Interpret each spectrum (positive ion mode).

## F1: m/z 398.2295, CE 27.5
57.0707 ... 189 (C4H9+) | 62.0608 ... 218 (C2H8NO+) | 71.0862 ... 119 (C5H11+)
85.1017 ... 89 (C6H13+) | 95.0859 ... 128 (C7H11+) | 109.1015 ... 77 (C8H13+)
226.2164 ... 105 (C14H28NO+ (loss of C3H9O6P)) | 257.2105 ... 999 (C15H29O3+ (loss of C2H8NO4P)) | 380.2184 ... 194 (C17H35NO6P+ (loss of H2O))
398.2292 ... 161 (precursor)
Interpretation: lysophosphatidylethanolamine; LPE 12:0; C17H36NO7P; [M+H]+. Branching and the place of the chain on the backbone are not determined.

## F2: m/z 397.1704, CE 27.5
73.0656 ... 176 (C4H9O+) | 85.0291 ... 640 (C4H5O2+) | 97.0287 ... 167 (C5H5O2+)
99.0446 ... 276 (C5H7O2+) | 103.0394 ... 881 (C4H7O3+) | 109.0287 ... 144 (C6H5O2+)
127.0391 ... 999 (C6H7O3+) | 145.0495 ... 253 (C6H9O4+) | 163.0596 ... 112 (C6H11O5+)
259.1174 ... 126 (C12H19O6+ (loss of C4H10O5))
Interpretation: C16H29O11+; most likely C16H28O11 as [M+H]+. No structure assigned. Likely class: Saccharolipids.

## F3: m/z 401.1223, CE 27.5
117.0335 ... 124 (C8H5O+) | 145.0282 ... 999 (C9H5O2+) | 149.0593 ... 29
177.0543 ... 937 (C10H9O3+) | 181.0491 ... 515 (C9H9O4+) | 360.1477 ... 25
401.1221 ... 693 (precursor)
Interpretation: C21H21O8+; most likely C21H20O8 as [M+H]+. No structure assigned. Likely class: Cinnamic acids and derivatives.
Chance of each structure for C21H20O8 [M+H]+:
  COc1cc(C=CC(=O)O)ccc1OC(=O)C=Cc1cc(OC)c(O)c(OC)c1, p=0.13
  COc1cc(C=CC(=O)Oc2c(OC)cc(C=CC(=O)O)cc2OC)ccc1O, p=0.07
  COc1cc(C=CC(=O)OC(=O)C=Cc2cc(OC)c(O)c(OC)c2)ccc1O, p=0.07
  not listed, p=0.73

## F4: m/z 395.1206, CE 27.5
116.0495 ... 671 (C8H6N+) | 117.0573 ... 293 (C8H7N+•) | 118.0653 ... 55 (C8H8N+)
132.0443 ... 65 (C8H6NO+) | 134.0600 ... 179 (C8H8NO+) | 148.0754 ... 999 (C9H10NO+)
186.0521 ... 332 (C9H7F3N+) | 192.0654 ... 142 (C10H10NO3+) | 204.0627 ... 42
395.1204 ... 24 (precursor)
Interpretation: C19H17F3N2O4, [M+H]+: Trifloxystrobin CGA 321113 or an isomer (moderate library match). c1(C(=NOC)C(=O)O)ccccc1CON=C(C)c1cccc(C(F)(F)F)c1. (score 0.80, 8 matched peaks).

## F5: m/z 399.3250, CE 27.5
81.0705 ... 101 (C6H9+) | 95.0858 ... 88 (C7H11+) | 97.0651 ... 739 (C6H9O+)
107.0856 ... 98 (C8H11+) | 109.0649 ... 890 (C7H9O+) | 109.1013 ... 86 (C8H13+)
121.1011 ... 50 (C9H13+) | 123.0804 ... 50 (C8H11O+) | 381.3165 ... 92 (C27H41O+ (loss of H2O))
399.3252 ... 999 (precursor)
Interpretation: Ion formula C27H43O2+; adduct and structure open. Likely class: Steroids and steroid derivatives.

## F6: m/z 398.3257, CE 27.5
57.0706 ... 74 (C4H9+) | 70.0658 ... 279 (C4H8N+) | 71.0861 ... 37
95.0858 ... 35 | 114.0550 ... 200 (C5H8NO2+) | 114.0915 ... 256 (C6H12NO+)
142.0860 ... 678 (C7H12NO2+) | 160.0965 ... 999 (C7H14NO3+) | 297.2784 ... 102 (C19H37O2+ (loss of C4H7NO2))
398.3257 ... 876 (precursor)
Interpretation: Ion formula C23H44NO4+; adduct and structure open. Likely class: Carboxylic acids and derivatives.

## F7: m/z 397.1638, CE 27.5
137.0595 ... 579 (C8H9O2+) | 151.0749 ... 86 (C9H11O2+) | 161.0590 ... 79 (C10H9O2+)
197.0957 ... 80 (C14H13O+) | 213.0907 ... 202 (C14H13O2+ (loss of C9H12O4)) | 243.1012 ... 126 (C15H15O3+ (loss of C8H10O3))
273.1119 ... 307 (C16H17O4+ (loss of C7H8O2)) | 307.0964 ... 93 (C19H15O4+ (loss of C4H10O2)) | 354.1457 ... 101 (C21H22O5+•)
397.1639 ... 999 (precursor)
Interpretation: Ion formula C23H25O6+; adduct and structure open.

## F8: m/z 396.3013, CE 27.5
69.0707 ... 265 (C5H9+) | 81.0706 ... 771 (C6H9+) | 93.0702 ... 187 (C7H9+)
95.0858 ... 495 (C7H11+) | 107.0858 ... 347 (C8H11+) | 109.1014 ... 457 (C8H13+)
137.0596 ... 999 (C8H9O2+) | 175.0749 ... 304 (C11H11O2+) | 177.0905 ... 590 (C11H13O2+)
396.3004 ... 878 (precursor)
Interpretation: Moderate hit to delta-Tocotrienol, CC(C)=CCCC(C)=CCCC(C)=CCCC1(C)CCc2cc(O)cc(C)c2O1; C27H40O2 as [M]+. The formula is firmer than the structure. Class: Lipids and lipid-like molecules > Prenol lipids.

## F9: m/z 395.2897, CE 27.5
67.0548 ... 193 (C5H7+) | 81.0705 ... 342 (C6H9+) | 87.0557 ... 689 (C3H7N2O+)
88.0397 ... 999 (C3H6NO2+) | 93.0702 ... 125 (C7H9+) | 95.0859 ... 237 (C7H11+)
109.1012 ... 127 (C8H13+) | 133.0606 ... 961 (C4H9N2O3+) | 378.2625 ... 116
395.2875 ... 179 (precursor)
Interpretation: Tentative: FA 18:2 amide of asparagine (C22H38N2O4, [M+H]+). Double-bond position and branching are not determined. Compound class: N-acyl amide.

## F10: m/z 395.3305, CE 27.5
57.0706 ... 140 (C4H9+) | 69.0706 ... 999 (C5H9+) | 81.0704 ... 160 (C6H9+)
83.0862 ... 281 (C6H11+) | 95.0860 ... 140 (C7H11+) | 121.1014 ... 90 (C9H13+)
125.1326 ... 98 (C9H17+) | 251.1798 ... 95 (C19H23+ (loss of C9H20O)) | 377.3197 ... 90 (C28H41+ (loss of H2O))
395.3265 ... 415 (precursor)
Interpretation: C28H43O+; most likely C28H42O as [M+H]+. No structure assigned. Likely class: Steroids and steroid derivatives.
Chance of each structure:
  CC(C)C(C)C=CC(C)C1CC=C2C3=C(CCC21C)C1(C)CCC(O)CC1=CC3 as [M+H]+, p=0.34
  Cerevisterol, CC(C)C(C)C=CC(C)C1CCC2C3=CC(O)C4(O)CC(O)CCC4(C)C3CCC21C as [M+H-2H2O]+, p=0.14
  not listed, p=0.52

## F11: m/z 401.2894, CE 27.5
57.0707 ... 999 (C4H9+) | 71.0863 ... 769 (C5H11+) | 81.0342 ... 265 (C5H5O+)
81.0705 ... 357 (C6H9+) | 83.0863 ... 294 (C6H11+) | 85.0290 ... 262 (C4H5O2+)
85.1018 ... 440 (C6H13+) | 95.0860 ... 622 (C7H11+) | 109.1014 ... 287 (C8H13+)
239.2368 ... 580 (C16H31O+ (loss of C6H10O5))
Interpretation: Ion formula C22H41O6+; adduct and structure open.

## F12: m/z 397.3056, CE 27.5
67.0552 ... 104 (C5H7+) | 81.0708 ... 328 (C6H9+) | 87.0559 ... 728 (C3H7N2O+)
88.0399 ... 999 (C3H6NO2+) | 95.0861 ... 246 (C7H11+) | 109.1019 ... 109 (C8H13+)
119.0859 ... 212 | 133.0607 ... 767 (C4H9N2O3+) | 380.2801 ... 311
397.3078 ... 265 (precursor)
Interpretation: [M+H]+ of C22H40N2O4. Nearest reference: FA 18:1 amide of asparagine; the fit is partial. The chain is known only by its carbons and double bonds. Compound class: N-acyl amide.

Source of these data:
Source given for the study: Oryza sativa
MS platform: Q Exactive
Dataset: Reference metabolome of Oryza sativa, several tissues, redundant spectra removed
